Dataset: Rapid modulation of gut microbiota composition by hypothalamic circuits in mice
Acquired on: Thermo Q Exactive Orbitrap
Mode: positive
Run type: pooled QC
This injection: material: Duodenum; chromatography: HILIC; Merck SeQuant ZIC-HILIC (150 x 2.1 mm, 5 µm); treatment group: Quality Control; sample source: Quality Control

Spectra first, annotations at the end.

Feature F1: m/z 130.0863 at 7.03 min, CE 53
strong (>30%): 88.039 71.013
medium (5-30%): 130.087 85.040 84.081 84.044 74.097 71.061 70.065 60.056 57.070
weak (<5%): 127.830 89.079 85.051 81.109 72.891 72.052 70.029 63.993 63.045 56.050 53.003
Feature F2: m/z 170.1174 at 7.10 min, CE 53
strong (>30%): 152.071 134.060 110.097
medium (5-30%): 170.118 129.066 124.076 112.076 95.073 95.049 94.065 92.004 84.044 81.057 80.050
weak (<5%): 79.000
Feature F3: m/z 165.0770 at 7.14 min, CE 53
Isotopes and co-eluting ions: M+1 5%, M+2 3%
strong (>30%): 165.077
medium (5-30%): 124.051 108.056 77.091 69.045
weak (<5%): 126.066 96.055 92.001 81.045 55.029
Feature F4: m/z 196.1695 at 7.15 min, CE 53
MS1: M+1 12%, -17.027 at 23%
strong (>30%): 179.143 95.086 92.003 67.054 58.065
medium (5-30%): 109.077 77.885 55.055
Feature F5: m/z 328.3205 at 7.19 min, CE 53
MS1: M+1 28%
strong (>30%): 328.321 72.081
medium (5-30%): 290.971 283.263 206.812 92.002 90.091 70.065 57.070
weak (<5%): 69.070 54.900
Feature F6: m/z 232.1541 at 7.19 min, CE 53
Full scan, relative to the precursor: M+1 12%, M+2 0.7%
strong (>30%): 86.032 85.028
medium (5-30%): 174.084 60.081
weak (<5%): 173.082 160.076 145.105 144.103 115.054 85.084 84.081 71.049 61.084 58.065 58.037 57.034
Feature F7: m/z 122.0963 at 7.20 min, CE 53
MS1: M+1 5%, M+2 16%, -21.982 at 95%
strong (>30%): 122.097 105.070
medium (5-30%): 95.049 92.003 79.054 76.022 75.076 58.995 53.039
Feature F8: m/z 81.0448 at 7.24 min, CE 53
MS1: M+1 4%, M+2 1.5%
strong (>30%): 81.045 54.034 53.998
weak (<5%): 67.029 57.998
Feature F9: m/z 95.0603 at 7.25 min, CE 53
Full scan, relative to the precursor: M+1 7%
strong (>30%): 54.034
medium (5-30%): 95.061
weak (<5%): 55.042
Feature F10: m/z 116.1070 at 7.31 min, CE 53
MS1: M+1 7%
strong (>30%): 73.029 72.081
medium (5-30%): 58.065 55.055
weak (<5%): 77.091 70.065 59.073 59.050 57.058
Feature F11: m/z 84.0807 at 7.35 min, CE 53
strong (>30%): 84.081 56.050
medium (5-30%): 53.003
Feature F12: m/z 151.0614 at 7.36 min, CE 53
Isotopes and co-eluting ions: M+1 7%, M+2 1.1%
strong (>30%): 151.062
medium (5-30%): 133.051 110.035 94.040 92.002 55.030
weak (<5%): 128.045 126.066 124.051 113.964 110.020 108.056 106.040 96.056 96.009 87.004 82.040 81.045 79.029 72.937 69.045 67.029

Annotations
F1 (130.0863): C6H12NO2+; most likely C6H11NO2 as [M+H]+. No structure assigned.
Candidates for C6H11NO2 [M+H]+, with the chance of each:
  CC(C)NC(=O)C=CO (in silico), p=0.09
  3-propoxyprop-2-enamide, CCCOC=CC(N)=O, p=0.03
  3-hydroxy-N-propylprop-2-enamide, CCCNC(=O)C=CO, p=0.03
  not listed, p=0.85
Annotated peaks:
  130.087 C6H12NO2+ precursor
  88.039 C3H6NO2+ loss of C3H6
  84.081 C5H10N+ loss of CH2O2
  84.044 C4H6NO+ loss of C2H6O
  74.097 C4H12N+ loss of C2O2
  71.013 C3H3O2+ loss of C3H9N
  70.065 C4H8N+ loss of C2H4O2
  70.029 C3H4NO+ loss of C3H8O
  57.070 C4H9+ loss of C2H3NO2
F2 (170.1174): The ion is C9H16NO2+.
Annotated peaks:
  170.118 C9H16NO2+ precursor
  124.076 C7H10NO+ loss of C2H6O
  112.076 C6H10NO+ loss of C3H6O
  110.097 C7H12N+ loss of C2H4O2
  95.049 C6H7O+ loss of C3H9NO
  94.065 C6H8N+ loss of C3H8O2
  84.044 C4H6NO+ loss of C5H10O
  80.050 C5H6N+ loss of C4H10O2
F3 (165.0770): The ion is C7H9N4O+. Likely class: Imidazopyrimidines.
Annotated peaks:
  165.077 C7H9N4O+ precursor
  126.066 C5H8N3O+ loss of C2HN
  124.051 C5H6N3O+ loss of C2H3N
  108.056 C5H6N3+ loss of C2H3NO
  96.055 C4H6N3+ loss of C3H3NO
  92.001 C4N2O+•
  81.045 C4H5N2+ loss of C3H4N2O
  69.045 C3H5N2+ loss of C4H4N2O
  55.029 C2H3N2+
F4 (196.1695): The ion is C12H22NO+.
Candidates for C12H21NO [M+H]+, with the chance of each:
  Calyxamine B, CC(=O)C=C1CC(C)(C)NC(C)(C)C1, p=0.17
  Calyxamine A, CC(=O)CC1=CC(C)(C)NC(C)(C)C1, p=0.13
  not listed, p=0.70
Annotated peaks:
  179.143 C12H19O+ loss of NH3
  95.086 C7H11+
  67.054 C5H7+
  58.065 C3H8N+
  55.055 C4H7+
F5 (328.3205): C20H42NO2+; most likely C20H41NO2 as [M+H]+. No structure assigned. Likely class: Fatty Acyls.
Candidates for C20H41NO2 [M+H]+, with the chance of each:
  2-(dimethylamino)ethyl hexadecanoate, CCCCCCCCCCCCCCCC(=O)OCCN(C)C, p=0.16
  1-(dimethylamino)ethyl hexadecanoate, CCCCCCCCCCCCCCCC(=O)OC(C)N(C)C, p=0.09
  not listed, p=0.75
Annotated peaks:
  328.321 C20H42NO2+ precursor
  283.263 C18H35O2+ loss of C2H7N
  90.091 C4H12NO+
  72.081 C4H10N+
  70.065 C4H8N+
  69.070 C5H9+
  57.070 C4H9+
F6 (232.1541): C11H21NO4, seen as [M+H]+: CAR 4:0. (acylcarnitine).
Annotated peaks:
  173.082 C8H13O4+ loss of C3H9N
  144.103 C7H14NO2+ loss of C4H8O2
  85.028 C4H5O2+
  71.049 C4H7O+
  60.081 C3H10N+
F7 (122.0963): The ion is C8H12N+.
Annotated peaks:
  122.097 C8H12N+ precursor
  105.070 C8H9+ loss of NH3
  79.054 C6H7+ loss of C2H5N
  53.039 C4H5+ loss of C4H7N
F8 (81.0448): C4H5N2+; most likely C4H4N2 as [M+H]+. No structure assigned.
Candidates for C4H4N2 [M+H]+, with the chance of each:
  Pyrimidine, c1cncnc1, p=0.30
  Pyrazine, c1cnccn1, p=0.17
  Succinonitrile, N#CCCC#N, p=0.09
  Pyridazine, c1ccnnc1, p=0.08
  cyclobut-3-ene-1,2-diimine, N=c1ccc1=N, p=0.06
  not listed, p=0.30
Annotated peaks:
  81.045 C4H5N2+ precursor
  54.034 C3H4N+ loss of HCN
F9 (95.0603): The ion is C5H7N2+.
Annotated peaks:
  95.061 C5H7N2+ precursor
  54.034 C3H4N+ loss of C2H3N
F10 (116.1070): The ion is C6H14NO+.
Annotated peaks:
  72.081 C4H10N+ loss of C2H4O
  58.065 C3H8N+ loss of C3H6O
  55.055 C4H7+ loss of C2H7NO
F11 (84.0807): The ion is C5H10N+.
Candidates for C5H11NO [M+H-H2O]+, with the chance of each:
  Isovaleramide, CC(C)CC(N)=O, p=0.20
  N-Butylformamide, CCCCNC=O, p=0.05
  not listed, p=0.75
Annotated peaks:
  84.081 C5H10N+ precursor
  56.050 C3H6N+ loss of C2H4
F12 (151.0614): The ion is C6H7N4O+. Likely class: Imidazopyrimidines.
Annotated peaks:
  151.062 C6H7N4O+ precursor
  133.051 C6H5N4+ loss of H2O
  124.051 C5H6N3O+ loss of HCN
  110.035 C4H4N3O+ loss of C2H3N
  108.056 C5H6N3+ loss of HNCO
  106.040 C5H4N3+ loss of CH3NO
  96.056 C4H6N3+ loss of C2HNO
  94.040 C4H4N3+ loss of C2H3NO
  92.002 C4N2O+•
  82.040 C3H4N3+ loss of C3H3NO
  81.045 C4H5N2+ loss of C2H2N2O
  79.029 C4H3N2+ loss of C2H4N2O
  69.045 C3H5N2+ loss of C3H2N2O
  67.029 C3H3N2+ loss of C3H4N2O
  55.030 C2H3N2+ loss of C4H4N2O
